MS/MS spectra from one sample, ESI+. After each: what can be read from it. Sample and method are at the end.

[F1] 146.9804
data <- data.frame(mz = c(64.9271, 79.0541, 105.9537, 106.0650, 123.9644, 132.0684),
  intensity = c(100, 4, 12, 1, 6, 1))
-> Not annotated. RT = 1042 s

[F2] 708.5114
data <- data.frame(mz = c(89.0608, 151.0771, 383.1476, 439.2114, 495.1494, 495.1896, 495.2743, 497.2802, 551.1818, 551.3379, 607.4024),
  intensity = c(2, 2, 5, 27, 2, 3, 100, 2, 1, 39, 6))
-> Unassigned. RT = 1044 s

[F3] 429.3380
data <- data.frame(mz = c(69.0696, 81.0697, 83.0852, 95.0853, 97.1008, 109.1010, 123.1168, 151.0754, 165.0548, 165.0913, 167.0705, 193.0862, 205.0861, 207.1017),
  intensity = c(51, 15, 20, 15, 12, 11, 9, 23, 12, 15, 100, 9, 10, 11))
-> The ion is C28H45O3+. (p = 0.99). RT = 1045 s.
Assigned peaks: 69.0696 = C5H9+; 81.0697 = C6H9+; 83.0852 = C6H11+; 95.0853 = C7H11+; 97.1008 = C7H13+; 109.1010 = C8H13+; 123.1168 = C9H15+; 151.0754 = C9H11O2+; 165.0548 = C9H9O3+; 165.0913 = C10H13O2+; 167.0705 = C9H11O3+; 193.0862 = C11H13O3+; 205.0861 = C12H13O3+; 207.1017 = C12H15O3+

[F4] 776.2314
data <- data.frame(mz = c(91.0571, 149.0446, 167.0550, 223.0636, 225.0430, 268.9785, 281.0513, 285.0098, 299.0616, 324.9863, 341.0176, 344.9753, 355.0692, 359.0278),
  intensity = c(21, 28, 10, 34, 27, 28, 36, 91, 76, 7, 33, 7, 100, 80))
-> Not annotated. RT = 1047 s

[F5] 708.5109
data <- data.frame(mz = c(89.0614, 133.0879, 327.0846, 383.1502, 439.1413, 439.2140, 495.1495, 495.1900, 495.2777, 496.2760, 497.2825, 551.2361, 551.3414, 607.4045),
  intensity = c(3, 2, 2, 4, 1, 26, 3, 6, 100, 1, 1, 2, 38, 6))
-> Unassigned. RT = 1047 s

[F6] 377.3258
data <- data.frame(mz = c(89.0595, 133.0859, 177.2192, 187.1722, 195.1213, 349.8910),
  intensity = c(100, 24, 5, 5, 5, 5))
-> C21H45O5+; most likely C21H44O5 as [M+H]+. No structure assigned. Class: Organooxygen compounds. (p = 0.95). RT = 1050 s.
Ranked candidates for C21H44O5 [M+H]+: 2-[2-[2-(2-tridecoxyethoxy)ethoxy]ethoxy]ethanol, CCCCCCCCCCCCCOCCOCCOCCOCCO 0.28; not listed 0.72

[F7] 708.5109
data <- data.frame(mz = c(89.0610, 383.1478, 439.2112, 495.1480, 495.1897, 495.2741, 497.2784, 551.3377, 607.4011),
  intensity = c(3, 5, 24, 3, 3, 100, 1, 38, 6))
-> Unknown. RT = 1057 s

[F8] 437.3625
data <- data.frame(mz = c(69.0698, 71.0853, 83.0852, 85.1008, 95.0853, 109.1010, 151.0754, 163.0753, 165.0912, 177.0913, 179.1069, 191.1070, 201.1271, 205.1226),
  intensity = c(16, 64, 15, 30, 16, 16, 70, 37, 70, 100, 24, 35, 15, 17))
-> Tentative composition C27H49O4+. (p = 0.61). RT = 1058 s.
Assigned peaks: 69.0698 = C5H9+; 71.0853 = C5H11+; 83.0852 = C6H11+; 85.1008 = C6H13+; 95.0853 = C7H11+; 109.1010 = C8H13+; 151.0754 = C9H11O2+; 163.0753 = C10H11O2+; 165.0912 = C10H13O2+; 177.0913 = C11H13O2+; 179.1069 = C11H15O2+; 191.1070 = C12H15O2+; 201.1271 = C14H17O+; 205.1226 = C13H17O2+

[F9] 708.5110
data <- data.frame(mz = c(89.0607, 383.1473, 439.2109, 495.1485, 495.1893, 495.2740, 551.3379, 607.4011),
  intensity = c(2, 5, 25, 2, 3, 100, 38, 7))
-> Unknown. RT = 1060 s

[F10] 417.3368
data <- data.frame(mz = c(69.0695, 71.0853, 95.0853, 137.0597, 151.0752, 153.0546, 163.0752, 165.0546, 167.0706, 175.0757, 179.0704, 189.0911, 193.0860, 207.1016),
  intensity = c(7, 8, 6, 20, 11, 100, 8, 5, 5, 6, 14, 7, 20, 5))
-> The ion is C27H45O3+. (p = 1.00). RT = 1063 s.
Assigned peaks: 69.0695 = C5H9+; 71.0853 = C5H11+; 95.0853 = C7H11+; 137.0597 = C8H9O2+; 151.0752 = C9H11O2+; 153.0546 = C8H9O3+; 163.0752 = C10H11O2+; 165.0546 = C9H9O3+; 167.0706 = C9H11O3+; 175.0757 = C11H11O2+; 179.0704 = C10H11O3+; 189.0911 = C12H13O2+; 193.0860 = C11H13O3+; 207.1016 = C12H15O3+

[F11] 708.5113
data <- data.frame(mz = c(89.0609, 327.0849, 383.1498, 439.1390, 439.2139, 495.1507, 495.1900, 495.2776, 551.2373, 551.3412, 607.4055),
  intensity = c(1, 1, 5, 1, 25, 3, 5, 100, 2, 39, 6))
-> No confident match or formula. RT = 1064 s

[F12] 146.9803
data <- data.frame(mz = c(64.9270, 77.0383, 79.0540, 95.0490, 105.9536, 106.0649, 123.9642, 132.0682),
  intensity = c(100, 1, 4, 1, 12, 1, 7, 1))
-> No confident match or formula. RT = 1070 s

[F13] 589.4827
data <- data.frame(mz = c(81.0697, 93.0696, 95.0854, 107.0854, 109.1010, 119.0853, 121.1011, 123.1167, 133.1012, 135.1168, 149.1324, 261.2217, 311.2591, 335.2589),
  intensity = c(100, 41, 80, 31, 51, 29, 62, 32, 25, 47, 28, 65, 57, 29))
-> The ion is C37H65O5+. Class: Glycerolipids. (p = 0.95). RT = 1071 s.
Assigned peaks: 81.0697 = C6H9+; 93.0696 = C7H9+; 95.0854 = C7H11+; 107.0854 = C8H11+; 109.1010 = C8H13+; 119.0853 = C9H11+; 121.1011 = C9H13+; 123.1167 = C9H15+; 133.1012 = C10H13+; 135.1168 = C10H15+; 149.1324 = C11H17+; 261.2217 = C18H29O+; 335.2589 = C21H35O3+

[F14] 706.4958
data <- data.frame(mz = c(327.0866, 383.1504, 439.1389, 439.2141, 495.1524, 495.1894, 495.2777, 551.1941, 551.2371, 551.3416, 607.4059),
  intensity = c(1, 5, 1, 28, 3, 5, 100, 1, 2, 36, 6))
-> Unknown. RT = 1072 s

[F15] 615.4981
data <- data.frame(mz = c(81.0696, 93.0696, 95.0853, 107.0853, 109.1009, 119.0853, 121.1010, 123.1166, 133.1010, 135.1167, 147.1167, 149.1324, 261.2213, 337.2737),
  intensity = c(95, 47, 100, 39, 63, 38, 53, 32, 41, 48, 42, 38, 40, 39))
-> C39H67O5+; most likely C39H66O5 as [M+H]+. No structure assigned. Class: Glycerolipids. (p = 0.94). RT = 1074 s.
Assigned peaks: 81.0696 = C6H9+; 93.0696 = C7H9+; 95.0853 = C7H11+; 107.0853 = C8H11+; 109.1009 = C8H13+; 119.0853 = C9H11+; 121.1010 = C9H13+; 123.1166 = C9H15+; 133.1010 = C10H13+; 135.1167 = C10H15+; 147.1167 = C11H15+; 149.1324 = C11H17+; 261.2213 = C18H29O+; 337.2737 = C21H37O3+

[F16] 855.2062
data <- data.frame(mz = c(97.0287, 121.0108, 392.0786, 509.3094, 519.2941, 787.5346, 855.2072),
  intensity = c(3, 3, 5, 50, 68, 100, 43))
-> No annotation. RT = 1100 s

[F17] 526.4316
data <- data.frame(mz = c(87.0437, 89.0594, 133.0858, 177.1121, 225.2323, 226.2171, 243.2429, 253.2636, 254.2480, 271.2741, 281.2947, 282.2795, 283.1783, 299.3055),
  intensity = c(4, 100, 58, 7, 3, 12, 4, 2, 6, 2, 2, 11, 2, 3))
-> C27H60NO8+; most likely C27H56O8 as [M+NH4]+. No structure assigned. (p = 0.94). RT = 1106 s.
Assigned peaks: 226.2171 = C14H28NO+; 254.2480 = C16H32NO+; 282.2795 = C18H36NO+
Ranked candidates for C27H56O8 [M+NH4]+: CCCCCCCCCCCCCOCCOCCOCCOCCOCCOCCOCCO 0.19; CCCCCCCCCCCC(C)OCCOCCOCCOCCOCCOCCOCCO (in silico) 0.10; not listed 0.71

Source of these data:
Sample origin: Piper
MS platform: Orbitrap ID-X
Study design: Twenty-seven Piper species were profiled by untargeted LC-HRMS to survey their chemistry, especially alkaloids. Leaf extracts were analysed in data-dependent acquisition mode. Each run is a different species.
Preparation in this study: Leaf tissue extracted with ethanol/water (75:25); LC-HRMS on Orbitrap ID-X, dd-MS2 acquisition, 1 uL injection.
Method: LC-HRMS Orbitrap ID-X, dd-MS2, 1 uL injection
Extract: ethanol/water 75:25
Material: leaf
Data set: Piper Plants LC-HRMS Screening
Accession: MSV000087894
